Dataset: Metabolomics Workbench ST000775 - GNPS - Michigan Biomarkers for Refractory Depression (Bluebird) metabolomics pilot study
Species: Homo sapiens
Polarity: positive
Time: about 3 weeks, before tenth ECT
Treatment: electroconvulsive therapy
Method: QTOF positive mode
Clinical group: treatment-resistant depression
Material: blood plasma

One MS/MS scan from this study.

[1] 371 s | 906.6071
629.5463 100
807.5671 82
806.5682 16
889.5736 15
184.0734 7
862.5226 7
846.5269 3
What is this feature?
phosphatidylinositol; PI 38:3; C47H85O13P; [M+NH4]+.
